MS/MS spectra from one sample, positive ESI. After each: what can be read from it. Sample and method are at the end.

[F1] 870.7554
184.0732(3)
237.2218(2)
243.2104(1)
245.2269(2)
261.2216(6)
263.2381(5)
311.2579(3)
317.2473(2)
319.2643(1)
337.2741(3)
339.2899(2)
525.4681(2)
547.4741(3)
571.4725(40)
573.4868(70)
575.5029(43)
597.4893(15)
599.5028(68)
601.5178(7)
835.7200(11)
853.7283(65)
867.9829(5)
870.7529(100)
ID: Level 3: TG 52:5 | C55H96O6 | [M+NH4]+. Observed at 10.0 min.
Peak formulas, by exact mass: 261.2216 C18H29O+ | 311.2579 C19H35O3+ | 337.2741 C21H37O3+ | 547.4741 C35H63O4+ | 571.4725 C37H63O4+ | 573.4868 C37H65O4+ | 575.5029 C37H67O4+ | 597.4893 C39H65O4+ | 599.5028 C39H67O4+ | 601.5178 C39H69O4+ | 835.7200 C55H95O5+ loss of H2O + NH3 | 853.7283 C55H97O6+ loss of NH3 | 870.7529 precursor

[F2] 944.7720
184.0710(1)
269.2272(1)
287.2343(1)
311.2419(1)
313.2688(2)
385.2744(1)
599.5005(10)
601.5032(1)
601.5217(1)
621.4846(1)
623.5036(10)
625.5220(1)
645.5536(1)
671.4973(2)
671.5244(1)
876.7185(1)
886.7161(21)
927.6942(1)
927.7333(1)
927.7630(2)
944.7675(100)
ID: Level 3: TG 58:10 | C61H98O6 | [M+NH4]+. Sum composition; the individual chains are not resolved. Observed at 10.0 min.
Peak formulas, by exact mass: 269.2272 C20H29+ | 599.5005 C39H67O4+ | 621.4846 C41H65O4+ | 623.5036 C41H67O4+ | 671.4973 C45H67O4+ | 876.7185 C60H94NO3+ loss of CH8O3 | 944.7675 precursor

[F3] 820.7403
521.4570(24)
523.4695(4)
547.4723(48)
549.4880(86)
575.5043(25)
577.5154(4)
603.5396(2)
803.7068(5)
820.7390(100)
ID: triacylglycerol; TG 48:2; C51H94O6; [M+NH4]+. Observed at 10.1 min.
Peak formulas, by exact mass: 521.4570 C33H61O4+ | 523.4695 C33H63O4+ | 547.4723 C35H63O4+ | 549.4880 C35H65O4+ | 575.5043 C37H67O4+ | 577.5154 C37H69O4+ | 803.7068 C51H95O6+ loss of NH3 | 820.7390 precursor

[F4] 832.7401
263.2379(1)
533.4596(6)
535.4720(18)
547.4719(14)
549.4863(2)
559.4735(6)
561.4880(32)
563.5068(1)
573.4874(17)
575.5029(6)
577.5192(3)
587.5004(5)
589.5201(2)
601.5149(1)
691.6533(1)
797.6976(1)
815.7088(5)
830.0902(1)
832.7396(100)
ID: Lipid: TG 49:3 (C52H94O6, [M+NH4]+). Observed at 10.1 min.
Peak formulas, by exact mass: 535.4720 C34H63O4+ | 547.4719 C35H63O4+ | 549.4863 C35H65O4+ | 559.4735 C36H63O4+ | 561.4880 C36H65O4+ | 573.4874 C37H65O4+ | 575.5029 C37H67O4+ | 577.5192 C37H69O4+ | 587.5004 C38H67O4+ | 589.5201 C38H69O4+ | 601.5149 C39H69O4+ | 815.7088 C52H95O6+ loss of NH3 | 832.7396 precursor

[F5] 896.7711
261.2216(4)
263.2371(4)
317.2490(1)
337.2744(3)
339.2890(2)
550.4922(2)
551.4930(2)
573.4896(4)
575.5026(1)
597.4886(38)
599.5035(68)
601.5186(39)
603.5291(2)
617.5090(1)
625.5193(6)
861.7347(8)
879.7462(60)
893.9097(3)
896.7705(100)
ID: triacylglycerol; TG 54:6; C57H98O6; [M+NH4]+. Observed at 10.1 min.
Peak formulas, by exact mass: 261.2216 C18H29O+ | 263.2371 C18H31O+ | 337.2744 C21H37O3+ | 573.4896 C37H65O4+ | 597.4886 C39H65O4+ | 599.5035 C39H67O4+ | 601.5186 C39H69O4+ | 625.5193 C41H69O4+ | 861.7347 C57H97O5+ loss of H2O + NH3 | 879.7462 C57H99O6+ loss of NH3 | 896.7705 precursor

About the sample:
Species: Mus musculus
This injection: treatment: control diet; material: sciatic nerve; strain: C57BL/6; time: 24 weeks of age
Project: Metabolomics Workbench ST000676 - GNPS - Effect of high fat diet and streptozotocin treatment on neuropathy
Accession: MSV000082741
